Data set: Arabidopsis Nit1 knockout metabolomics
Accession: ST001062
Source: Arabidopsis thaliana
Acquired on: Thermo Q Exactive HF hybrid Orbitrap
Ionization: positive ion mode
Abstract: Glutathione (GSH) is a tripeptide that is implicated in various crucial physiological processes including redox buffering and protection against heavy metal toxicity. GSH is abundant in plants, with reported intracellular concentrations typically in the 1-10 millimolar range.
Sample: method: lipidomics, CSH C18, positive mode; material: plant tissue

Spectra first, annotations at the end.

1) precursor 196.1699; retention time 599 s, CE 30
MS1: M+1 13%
81.0701	7	C6H9+
84.0448	8	C4H6NO+
95.0855	7	C7H11+
196.1697	999	C12H22NO+ (precursor)
2) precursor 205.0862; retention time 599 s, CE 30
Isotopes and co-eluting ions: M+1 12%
121.0287	20
149.0235	999	C8H5O3+
3) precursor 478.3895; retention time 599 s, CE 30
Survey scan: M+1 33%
80.9481	26
88.1122	999	C5H14N+
4) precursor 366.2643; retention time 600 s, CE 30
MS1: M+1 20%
80.9483	23
88.0760	23
88.1122	999	C5H14N+
5) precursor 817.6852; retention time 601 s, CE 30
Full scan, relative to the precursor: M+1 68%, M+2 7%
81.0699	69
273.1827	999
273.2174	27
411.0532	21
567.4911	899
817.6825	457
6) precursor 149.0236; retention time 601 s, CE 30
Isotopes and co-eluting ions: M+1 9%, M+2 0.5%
93.0334	25	C6H5O+
111.0443	28
121.0284	259	C7H5O2+
121.0396	60
127.9522	5
139.0705	6
149.0235	999	C8H5O3+ (precursor)
7) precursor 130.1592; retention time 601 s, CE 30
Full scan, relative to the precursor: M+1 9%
74.0965	111	C4H12N+
84.0449	11
86.0965	19
88.1122	544	C5H14N+
130.1592	999	C8H20N+ (precursor)
8) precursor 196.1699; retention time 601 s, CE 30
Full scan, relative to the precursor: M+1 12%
81.0698	6	C6H9+
84.0445	7	C4H6NO+
95.0856	7	C7H11+
196.1698	999	C12H22NO+ (precursor)
9) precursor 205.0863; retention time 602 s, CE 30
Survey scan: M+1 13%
121.0285	21
149.0235	999	C8H5O3+
10) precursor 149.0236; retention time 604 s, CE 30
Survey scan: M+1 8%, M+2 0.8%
93.0336	23	C6H5O+
111.0441	10
121.0285	237	C7H5O2+
121.0395	56
149.0235	999	C8H5O3+ (precursor)
11) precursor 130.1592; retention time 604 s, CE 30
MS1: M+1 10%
74.0965	117	C4H12N+
88.1122	482	C5H14N+
110.1066	10
130.1592	999	C8H20N+ (precursor)
12) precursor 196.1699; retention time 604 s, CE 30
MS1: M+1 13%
81.0700	8	C6H9+
84.0446	7	C4H6NO+
95.0856	9	C7H11+
196.1698	999	C12H22NO+ (precursor)
13) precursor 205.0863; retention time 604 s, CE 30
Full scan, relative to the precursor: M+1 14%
121.0287	20
149.0235	999	C8H5O3+
14) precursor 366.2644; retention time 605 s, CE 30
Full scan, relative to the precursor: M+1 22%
88.0759	40	C4H10NO+
88.1122	999	C5H14N+
15) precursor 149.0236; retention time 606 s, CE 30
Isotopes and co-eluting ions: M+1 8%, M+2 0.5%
93.0335	25	C6H5O+
94.0138	7
95.1103	6
111.0442	15
121.0288	230	C7H5O2+
121.0396	41
149.0236	999	C8H5O3+ (precursor)
16) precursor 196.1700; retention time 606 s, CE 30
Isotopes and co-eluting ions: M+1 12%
81.0702	9	C6H9+
84.0443	7	C4H6NO+
95.0858	7	C7H11+
196.1699	999	C12H22NO+ (precursor)
17) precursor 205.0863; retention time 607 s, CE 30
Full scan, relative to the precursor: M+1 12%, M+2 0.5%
121.0287	20
149.0235	999	C8H5O3+
18) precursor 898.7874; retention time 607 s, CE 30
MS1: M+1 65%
81.0701	513	C6H9+
83.0856	241	C6H11+
93.0701	215	C7H9+
95.0856	555	C7H11+
109.1014	249	C8H13+
121.1014	270	C9H13+
135.1171	222	C10H15+
599.5040	999	C39H67O4+
601.5191	606	C39H69O4+
603.5355	613	C39H71O4+
19) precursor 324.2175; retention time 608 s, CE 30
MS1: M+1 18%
80.9482	143
149.0237	999	C8H5O3+
232.0925	84
297.8901	74
20) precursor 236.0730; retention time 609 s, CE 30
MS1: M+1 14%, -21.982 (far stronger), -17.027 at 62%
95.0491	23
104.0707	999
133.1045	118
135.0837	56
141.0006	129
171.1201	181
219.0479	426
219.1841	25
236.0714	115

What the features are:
1 (196.1699): Composition C12H22NO+; not identified further.
2 (205.0862): Composition C12H13O3+; not identified further.
3 (478.3895): Composition C29H52NO4+; not identified further.
4 (366.2643): Ion formula probably C21H36NO4+.
5 (817.6852): Unassigned.
6 (149.0236): Composition C8H5O3+; not identified further.
7 (130.1592): Composition C8H20N+; not identified further. Likely class: Organonitrogen compounds.
8 (196.1699): Composition C12H22NO+; not identified further.
9 (205.0863): Composition C12H13O3+; not identified further.
Candidates, with the chance of each: 4-acetyl-2-prop-2-enoxybenzaldehyde, C=CCOc1cc(C(C)=O)ccc1C=O as [M+H]+ (7%) | Monobutyl phthalate, CCCCOC(=O)c1ccccc1C(=O)O as [M+H-H2O]+ (3%) | none of these (90%)
10 (149.0236): Composition C8H5O3+; not identified further.
11 (130.1592): Composition C8H20N+; not identified further. Likely class: Organonitrogen compounds.
12 (196.1699): Composition C12H22NO+; not identified further.
13 (205.0863): Composition C12H13O3+; not identified further.
Candidates, with the chance of each: 4-acetyl-2-prop-2-enoxybenzaldehyde, C=CCOc1cc(C(C)=O)ccc1C=O as [M+H]+ (6%) | Monobutyl phthalate, CCCCOC(=O)c1ccccc1C(=O)O as [M+H-H2O]+ (4%) | none of these (90%)
14 (366.2644): Ion formula probably C21H36NO4+.
15 (149.0236): Composition C8H5O3+; not identified further.
16 (196.1700): Composition C12H22NO+; not identified further.
17 (205.0863): Composition C12H13O3+; not identified further.
18 (898.7874): [M+NH4]+ of TG 54:5, C57H100O6 (rule-based lipid annotation).
19 (324.2175): Composition C18H30NO4+; not identified further. Likely class: Benzene and substituted derivatives.
Candidates for C18H26O4 [M+NH4]+, with the chance of each: Dipentyl phthalate, CCCCCOC(=O)c1ccccc1C(=O)OCCCCC (10%) | none of these (90%)
20 (236.0730): Not annotated.
